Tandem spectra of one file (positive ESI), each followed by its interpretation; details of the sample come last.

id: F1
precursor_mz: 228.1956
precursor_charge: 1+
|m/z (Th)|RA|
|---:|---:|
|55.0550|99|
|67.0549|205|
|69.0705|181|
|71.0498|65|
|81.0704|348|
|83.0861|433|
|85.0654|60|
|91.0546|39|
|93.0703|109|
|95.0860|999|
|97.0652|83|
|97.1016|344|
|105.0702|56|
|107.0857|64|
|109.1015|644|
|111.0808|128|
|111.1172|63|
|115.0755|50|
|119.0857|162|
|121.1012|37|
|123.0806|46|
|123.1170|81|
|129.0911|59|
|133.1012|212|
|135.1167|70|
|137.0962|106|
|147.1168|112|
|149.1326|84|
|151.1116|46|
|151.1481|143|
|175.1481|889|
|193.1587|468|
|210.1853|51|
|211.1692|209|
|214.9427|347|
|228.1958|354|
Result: The ion is C13H26NO2+. Elutes at 11.7 min.
Peak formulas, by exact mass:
55.0550: C4H7+
67.0549: C5H7+
69.0705: C5H9+
71.0498: C4H7O+
81.0704: C6H9+
83.0861: C6H11+
85.0654: C5H9O+
93.0703: C7H9+
95.0860: C7H11+
97.0652: C6H9O+
97.1016: C7H13+
105.0702: C8H9+
107.0857: C8H11+
109.1015: C8H13+
111.0808: C7H11O+
111.1172: C8H15+
115.0755: C6H11O2+
119.0857: C9H11+
123.0806: C8H11O+
123.1170: C9H15+
129.0911: C7H13O2+ (C6H13N lost)
133.1012: C10H13+ (C3H13NO2 lost)
135.1167: C10H15+ (C3H11NO2 lost)
147.1168: C11H15+ (C2H11NO2 lost)
149.1326: C11H17+ (C2H9NO2 lost)
151.1116: C10H15O+ (C3H11NO lost)
151.1481: C11H19+ (C2H7NO2 lost)
175.1481: C13H19+ (2 H2O + NH3 lost)
193.1587: C13H21O+ (H2O + NH3 lost)
210.1853: C13H24NO+ (H2O lost)
211.1692: C13H23O2+ (NH3 lost)
228.1958: C13H26NO2+ (precursor)

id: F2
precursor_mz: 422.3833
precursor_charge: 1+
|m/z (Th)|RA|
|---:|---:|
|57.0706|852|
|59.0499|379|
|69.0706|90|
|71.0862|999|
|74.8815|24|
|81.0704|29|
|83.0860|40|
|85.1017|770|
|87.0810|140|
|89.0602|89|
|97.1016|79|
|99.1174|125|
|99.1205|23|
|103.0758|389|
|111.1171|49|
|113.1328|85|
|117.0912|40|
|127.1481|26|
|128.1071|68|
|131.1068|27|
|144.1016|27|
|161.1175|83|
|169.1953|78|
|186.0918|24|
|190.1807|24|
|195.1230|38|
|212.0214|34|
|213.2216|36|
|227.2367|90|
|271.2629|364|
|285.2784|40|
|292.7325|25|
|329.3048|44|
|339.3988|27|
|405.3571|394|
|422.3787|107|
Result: Ion C23H52NO5+, likely [M+NH4]+ of C23H48O5; structure open. Elutes at 11.7 min.
Peak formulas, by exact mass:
57.0706: C4H9+
59.0499: C3H7O+
69.0706: C5H9+
71.0862: C5H11+
85.1017: C6H13+
87.0810: C5H11O+
97.1016: C7H13+
99.1174: C7H15+
103.0758: C5H11O2+
111.1171: C8H15+
113.1328: C8H17+
117.0912: C6H13O2+
161.1175: C8H17O3+
169.1953: C12H25+
227.2367: C15H31O+
329.3048: C20H41O3+ (C3H11NO2 lost)
405.3571: C23H49O5+ (NH3 lost)

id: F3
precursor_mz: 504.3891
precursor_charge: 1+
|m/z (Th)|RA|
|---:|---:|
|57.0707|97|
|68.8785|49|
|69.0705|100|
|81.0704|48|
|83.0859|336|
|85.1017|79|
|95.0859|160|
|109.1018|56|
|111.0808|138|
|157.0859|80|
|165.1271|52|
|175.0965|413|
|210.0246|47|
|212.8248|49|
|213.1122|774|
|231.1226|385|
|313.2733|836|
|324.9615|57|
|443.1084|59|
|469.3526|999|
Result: Ion C27H54NO7+, likely [M+NH4]+ of C27H50O7; structure open. Elutes at 11.8 min.
Peak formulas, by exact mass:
57.0707: C4H9+
69.0705: C5H9+
81.0704: C6H9+
83.0859: C6H11+
85.1017: C6H13+
95.0859: C7H11+
109.1018: C8H13+
111.0808: C7H11O+
157.0859: C8H13O3+
165.1271: C11H17O+
175.0965: C8H15O4+
213.1122: C11H17O4+
231.1226: C11H19O5+
313.2733: C19H37O3+
469.3526: C27H49O6+ (H2O + NH3 lost)

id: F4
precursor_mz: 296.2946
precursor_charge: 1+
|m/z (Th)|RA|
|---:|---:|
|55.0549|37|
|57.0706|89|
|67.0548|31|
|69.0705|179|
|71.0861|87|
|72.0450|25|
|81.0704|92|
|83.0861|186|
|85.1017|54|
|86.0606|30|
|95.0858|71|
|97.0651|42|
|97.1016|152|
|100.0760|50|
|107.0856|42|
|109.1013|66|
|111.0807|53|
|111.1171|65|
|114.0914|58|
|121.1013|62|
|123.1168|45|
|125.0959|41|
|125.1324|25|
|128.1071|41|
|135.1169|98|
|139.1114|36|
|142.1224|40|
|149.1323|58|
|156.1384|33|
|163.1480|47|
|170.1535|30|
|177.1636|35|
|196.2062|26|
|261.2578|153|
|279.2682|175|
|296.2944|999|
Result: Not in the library, but it fragments like FA 22:1 amide offset by -42.0470 = -C3H6. Ion C19H38NO+, neutral C19H37NO. Suggests C3H6 fewer (shorter chain). Elutes at 11.8 min.
Peak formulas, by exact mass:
55.0549: C4H7+
57.0706: C4H9+
67.0548: C5H7+
69.0705: C5H9+
71.0861: C5H11+
72.0450: C3H6NO+
81.0704: C6H9+
83.0861: C6H11+
85.1017: C6H13+
86.0606: C4H8NO+
95.0858: C7H11+
97.0651: C6H9O+
97.1016: C7H13+
100.0760: C5H10NO+
107.0856: C8H11+
109.1013: C8H13+
111.0807: C7H11O+
111.1171: C8H15+
114.0914: C6H12NO+
121.1013: C9H13+
123.1168: C9H15+
125.0959: C8H13O+
125.1324: C9H17+
128.1071: C7H14NO+
135.1169: C10H15+
139.1114: C9H15O+
142.1224: C8H16NO+
149.1323: C11H17+
156.1384: C9H18NO+
170.1535: C10H20NO+
261.2578: C19H33+ (H2O + NH3 lost)
279.2682: C19H35O+ (NH3 lost)
296.2944: C19H38NO+ (precursor)

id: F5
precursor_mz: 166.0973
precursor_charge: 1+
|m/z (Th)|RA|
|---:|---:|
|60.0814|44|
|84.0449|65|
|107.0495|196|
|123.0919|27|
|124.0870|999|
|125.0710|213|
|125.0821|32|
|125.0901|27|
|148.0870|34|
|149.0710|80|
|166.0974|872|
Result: Ion C8H12N3O+, likely [M+H]+ of C8H11N3O; structure open. Elutes at 12.0 min.
Chance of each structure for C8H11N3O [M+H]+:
N-(2,5-dimethylpyrimidin-4-yl)acetamide, CC(=O)Nc1nc(C)ncc1C (in silico), p=0.09
CC(=O)Nc1cnc(C)nc1C (in silico), p=0.04
CC(=O)Nc1nc(C)cnc1C (in silico), p=0.04
none of these, p=0.83
Peak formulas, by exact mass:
84.0449: C4H6NO+ (C4H6N2 lost)
107.0495: C7H7O+ (CH5N3 lost)
124.0870: C6H10N3+ (C2H2O lost)
125.0710: C6H9N2O+ (C2H3N lost)
149.0710: C8H9N2O+ (NH3 lost)
166.0974: C8H12N3O+ (precursor)

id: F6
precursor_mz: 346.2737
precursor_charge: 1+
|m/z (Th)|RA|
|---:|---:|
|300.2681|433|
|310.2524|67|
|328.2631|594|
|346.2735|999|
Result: The ion is C22H36NO2+. Elutes at 12.0 min.
Peak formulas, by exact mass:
328.2631: C22H34NO+ (H2O lost)
346.2735: C22H36NO2+ (precursor)

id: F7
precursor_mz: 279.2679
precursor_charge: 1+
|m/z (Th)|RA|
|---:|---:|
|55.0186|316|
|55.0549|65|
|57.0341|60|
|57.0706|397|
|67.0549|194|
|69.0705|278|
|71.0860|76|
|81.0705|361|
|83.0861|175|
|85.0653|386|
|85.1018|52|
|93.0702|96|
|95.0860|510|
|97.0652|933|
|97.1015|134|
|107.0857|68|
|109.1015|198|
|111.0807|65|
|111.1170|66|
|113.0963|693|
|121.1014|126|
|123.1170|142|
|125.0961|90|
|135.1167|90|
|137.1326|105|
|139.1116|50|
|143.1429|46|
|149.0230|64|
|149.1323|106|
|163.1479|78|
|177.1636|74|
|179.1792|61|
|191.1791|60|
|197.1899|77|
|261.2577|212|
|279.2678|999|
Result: The ion is C19H35O+. Elutes at 12.0 min.
Peak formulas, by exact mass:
55.0186: C3H3O+
55.0549: C4H7+
57.0341: C3H5O+
57.0706: C4H9+
67.0549: C5H7+
69.0705: C5H9+
71.0860: C5H11+
81.0705: C6H9+
83.0861: C6H11+
85.0653: C5H9O+
85.1018: C6H13+
93.0702: C7H9+
95.0860: C7H11+
97.0652: C6H9O+
97.1015: C7H13+
107.0857: C8H11+
109.1015: C8H13+
111.0807: C7H11O+
111.1170: C8H15+
113.0963: C7H13O+
121.1014: C9H13+
123.1170: C9H15+
125.0961: C8H13O+
135.1167: C10H15+
137.1326: C10H17+
139.1116: C9H15O+
143.1429: C9H19O+
149.1323: C11H17+
163.1479: C12H19+
177.1636: C13H21+
179.1792: C13H23+
191.1791: C14H23+ (C5H12O lost)
197.1899: C13H25O+ (C6H10 lost)
261.2577: C19H33+ (H2O lost)
279.2678: C19H35O+ (precursor)

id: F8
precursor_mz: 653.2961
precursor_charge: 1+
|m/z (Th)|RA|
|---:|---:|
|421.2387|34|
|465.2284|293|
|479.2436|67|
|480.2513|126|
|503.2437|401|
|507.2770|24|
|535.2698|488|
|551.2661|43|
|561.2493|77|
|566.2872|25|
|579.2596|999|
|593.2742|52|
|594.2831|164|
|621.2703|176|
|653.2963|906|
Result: Ion C37H41N4O7+, likely [M+H]+ of C37H40N4O7; structure open. Elutes at 12.3 min.
Chance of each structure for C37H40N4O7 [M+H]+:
C=Cc1c(C)c2cc3nc(c4c5nc(cc6[nH]c(cc1[nH]2)c(C)c6CC)C(C)=C5C(=O)OC4(OC)C(=O)OC)C(CCC(=O)OC)C3C, p=0.30
C=Cc1c2[nH]c(c1C)C=C1N=C(C(=C(O)C(=O)OC)C3=NC(=CC4=NC(=C2)C(C)=C4CC)C(C)=C3C(=O)OC)C(CCC(=O)OC)C1C, p=0.24
CCC1=C(C=O)c2cc3[nH]c(cc4nc(c5c6[nH]c(cc1n2)c(C)c6C(=O)C5(OC)C(=O)OC)C(CCC(=O)OC)C4C)c(C)c3CC (in silico), p=0.03
none of these, p=0.43
Peak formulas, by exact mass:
480.2513: C27H34N3O5+
551.2661: C33H35N4O4+
561.2493: C34H33N4O4+ (C3H8O3 lost)
579.2596: C34H35N4O5+ (C3H6O2 lost)
594.2831: C35H38N4O5+•
621.2703: C36H37N4O6+ (CH4O lost)
653.2963: C37H41N4O7+ (precursor)

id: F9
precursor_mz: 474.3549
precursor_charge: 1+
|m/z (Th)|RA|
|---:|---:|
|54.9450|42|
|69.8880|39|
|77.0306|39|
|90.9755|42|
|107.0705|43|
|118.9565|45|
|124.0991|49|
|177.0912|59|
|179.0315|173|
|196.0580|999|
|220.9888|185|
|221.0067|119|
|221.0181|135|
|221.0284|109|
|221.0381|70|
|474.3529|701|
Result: Unknown. Elutes at 12.3 min.

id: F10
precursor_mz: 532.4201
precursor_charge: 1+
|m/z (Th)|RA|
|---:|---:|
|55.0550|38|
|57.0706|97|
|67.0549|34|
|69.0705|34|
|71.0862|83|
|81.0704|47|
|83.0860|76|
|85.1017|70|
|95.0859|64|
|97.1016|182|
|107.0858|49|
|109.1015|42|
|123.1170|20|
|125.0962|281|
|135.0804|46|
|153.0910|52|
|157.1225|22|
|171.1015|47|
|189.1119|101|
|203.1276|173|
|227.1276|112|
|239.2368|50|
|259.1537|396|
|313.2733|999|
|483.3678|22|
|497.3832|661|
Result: Ion C29H58NO7+, likely [M+NH4]+ of C29H54O7; structure open. Elutes at 12.3 min.
Chance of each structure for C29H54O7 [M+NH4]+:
CCCCCCCCCCCCCCCC(=O)OCC(CO)OC(=O)CCCCCCCC(=O)OC (in silico), p=0.05
CCCCCCCCCCCCCCCC(=O)OC(CO)COC(=O)CCCCCCCC(=O)OC (in silico), p=0.05
none of these, p=0.90
Peak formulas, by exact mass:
57.0706: C4H9+
71.0862: C5H11+
81.0704: C6H9+
83.0860: C6H11+
85.1017: C6H13+
95.0859: C7H11+
97.1016: C7H13+
107.0858: C8H11+
109.1015: C8H13+
125.0962: C8H13O+
135.0804: C9H11O+
153.0910: C9H13O2+
171.1015: C9H15O3+
189.1119: C9H17O4+
203.1276: C10H19O4+
227.1276: C12H19O4+
239.2368: C16H31O+
259.1537: C13H23O5+
313.2733: C19H37O3+
497.3832: C29H53O6+ (H2O + NH3 lost)

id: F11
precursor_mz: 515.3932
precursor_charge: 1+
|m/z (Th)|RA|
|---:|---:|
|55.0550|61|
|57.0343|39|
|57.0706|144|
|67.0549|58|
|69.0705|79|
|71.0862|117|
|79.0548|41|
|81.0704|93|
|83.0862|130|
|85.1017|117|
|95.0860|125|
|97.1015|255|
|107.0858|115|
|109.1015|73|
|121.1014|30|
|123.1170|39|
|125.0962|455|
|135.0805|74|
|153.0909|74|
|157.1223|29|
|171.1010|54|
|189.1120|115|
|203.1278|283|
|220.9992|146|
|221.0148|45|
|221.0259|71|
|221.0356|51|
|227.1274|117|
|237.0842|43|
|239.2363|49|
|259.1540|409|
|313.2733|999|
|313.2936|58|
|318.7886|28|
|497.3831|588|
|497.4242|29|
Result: Ion C29H55O7+, likely [M+H]+ of C29H54O7; structure open. Elutes at 12.3 min.
Chance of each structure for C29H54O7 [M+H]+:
CCCCCCCCCCCCCCCC(=O)OCC(CO)OC(=O)CCCCCCCC(=O)OC (in silico), p=0.06
CCCCCCCCCCCCCCCC(=O)OC(CO)COC(=O)CCCCCCCC(=O)OC (in silico), p=0.05
none of these, p=0.89
Peak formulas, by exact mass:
55.0550: C4H7+
57.0706: C4H9+
67.0549: C5H7+
69.0705: C5H9+
71.0862: C5H11+
79.0548: C6H7+
81.0704: C6H9+
83.0862: C6H11+
85.1017: C6H13+
95.0860: C7H11+
97.1015: C7H13+
107.0858: C8H11+
109.1015: C8H13+
125.0962: C8H13O+
135.0805: C9H11O+
153.0909: C9H13O2+
171.1010: C9H15O3+
189.1120: C9H17O4+
203.1278: C10H19O4+
227.1274: C12H19O4+
259.1540: C13H23O5+
313.2733: C19H37O3+
497.3831: C29H53O6+ (H2O lost)

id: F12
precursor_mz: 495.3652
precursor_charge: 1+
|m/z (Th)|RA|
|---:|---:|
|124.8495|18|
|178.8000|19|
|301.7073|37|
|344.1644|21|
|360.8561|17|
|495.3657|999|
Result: No annotation. Elutes at 12.4 min.

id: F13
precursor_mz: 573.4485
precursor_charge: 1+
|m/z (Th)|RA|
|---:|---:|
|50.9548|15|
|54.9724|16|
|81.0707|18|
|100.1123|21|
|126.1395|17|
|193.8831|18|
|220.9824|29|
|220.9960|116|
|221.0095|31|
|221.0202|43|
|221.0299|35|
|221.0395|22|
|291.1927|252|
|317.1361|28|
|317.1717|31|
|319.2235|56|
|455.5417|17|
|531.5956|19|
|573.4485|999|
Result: No annotation. Elutes at 12.5 min.

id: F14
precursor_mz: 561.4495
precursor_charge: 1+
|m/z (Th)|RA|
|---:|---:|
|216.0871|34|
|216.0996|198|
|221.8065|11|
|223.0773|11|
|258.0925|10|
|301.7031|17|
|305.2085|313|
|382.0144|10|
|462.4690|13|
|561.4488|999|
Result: Unknown. Elutes at 12.6 min.

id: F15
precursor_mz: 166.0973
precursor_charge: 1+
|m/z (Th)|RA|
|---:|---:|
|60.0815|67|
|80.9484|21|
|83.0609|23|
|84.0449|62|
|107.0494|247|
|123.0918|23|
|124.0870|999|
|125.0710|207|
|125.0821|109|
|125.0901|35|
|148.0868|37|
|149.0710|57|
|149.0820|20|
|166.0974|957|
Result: Ion C8H12N3O+, likely [M+H]+ of C8H11N3O; structure open. Elutes at 12.7 min.
Chance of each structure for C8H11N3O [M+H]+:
N-(2,5-dimethylpyrimidin-4-yl)acetamide, CC(=O)Nc1nc(C)ncc1C (in silico), p=0.09
CC(=O)Nc1cnc(C)nc1C (in silico), p=0.04
CC(=O)Nc1nc(C)cnc1C (in silico), p=0.04
none of these, p=0.83
Peak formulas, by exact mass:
84.0449: C4H6NO+ (C4H6N2 lost)
107.0494: C7H7O+ (CH5N3 lost)
124.0870: C6H10N3+ (C2H2O lost)
125.0710: C6H9N2O+ (C2H3N lost)
149.0710: C8H9N2O+ (NH3 lost)
166.0974: C8H12N3O+ (precursor)

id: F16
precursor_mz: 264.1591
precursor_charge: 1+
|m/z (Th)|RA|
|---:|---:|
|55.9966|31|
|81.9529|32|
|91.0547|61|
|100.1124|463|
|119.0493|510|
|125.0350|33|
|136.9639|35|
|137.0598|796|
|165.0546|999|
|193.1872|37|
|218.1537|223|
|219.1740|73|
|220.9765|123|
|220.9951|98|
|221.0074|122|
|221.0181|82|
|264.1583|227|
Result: Ion C15H22NO3+, likely [M+H]+ of C15H21NO3; structure open. Class: Carboxylic acids and derivatives. Elutes at 12.8 min.
Chance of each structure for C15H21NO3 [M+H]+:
2-(cyclohexylamino)-2-(4-hydroxyphenyl)propanoic acid, CC(NC1CCCCC1)(C(=O)O)c1ccc(O)cc1, p=0.21
none of these, p=0.79
Peak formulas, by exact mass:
91.0547: C7H7+
100.1124: C6H14N+
119.0493: C8H7O+
137.0598: C8H9O2+
165.0546: C9H9O3+ (C6H13N lost)
218.1537: C14H20NO+ (CH2O2 lost)
264.1583: C15H22NO3+ (precursor)

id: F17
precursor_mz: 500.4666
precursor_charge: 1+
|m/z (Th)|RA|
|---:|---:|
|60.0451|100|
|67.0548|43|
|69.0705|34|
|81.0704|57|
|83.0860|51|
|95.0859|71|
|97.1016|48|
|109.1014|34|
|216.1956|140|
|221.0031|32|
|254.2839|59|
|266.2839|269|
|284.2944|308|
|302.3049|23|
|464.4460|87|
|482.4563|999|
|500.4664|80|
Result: The ion is C30H62NO4+. Class: Sphingolipids. Elutes at 13.0 min.
Peak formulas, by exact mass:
60.0451: C2H6NO+
67.0548: C5H7+
81.0704: C6H9+
83.0860: C6H11+
95.0859: C7H11+
97.1016: C7H13+
216.1956: C12H26NO2+
254.2839: C17H36N+
266.2839: C18H36N+
284.2944: C18H38NO+
464.4460: C30H58NO2+ (2 H2O lost)
482.4563: C30H60NO3+ (H2O lost)
500.4664: C30H62NO4+ (precursor)

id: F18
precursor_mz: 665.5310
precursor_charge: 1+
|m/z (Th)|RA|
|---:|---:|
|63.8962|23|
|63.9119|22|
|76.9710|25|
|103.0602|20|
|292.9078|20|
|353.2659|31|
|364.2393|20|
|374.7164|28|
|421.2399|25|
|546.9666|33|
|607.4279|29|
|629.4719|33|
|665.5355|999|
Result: Unknown. Elutes at 13.0 min.

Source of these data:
Study organism: Synechococcus and Environmental
Acquired on: Q-Exactive HF
Preparation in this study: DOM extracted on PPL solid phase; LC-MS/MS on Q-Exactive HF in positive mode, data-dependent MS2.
Method: Q-Exactive HF, positive mode, MS2
Data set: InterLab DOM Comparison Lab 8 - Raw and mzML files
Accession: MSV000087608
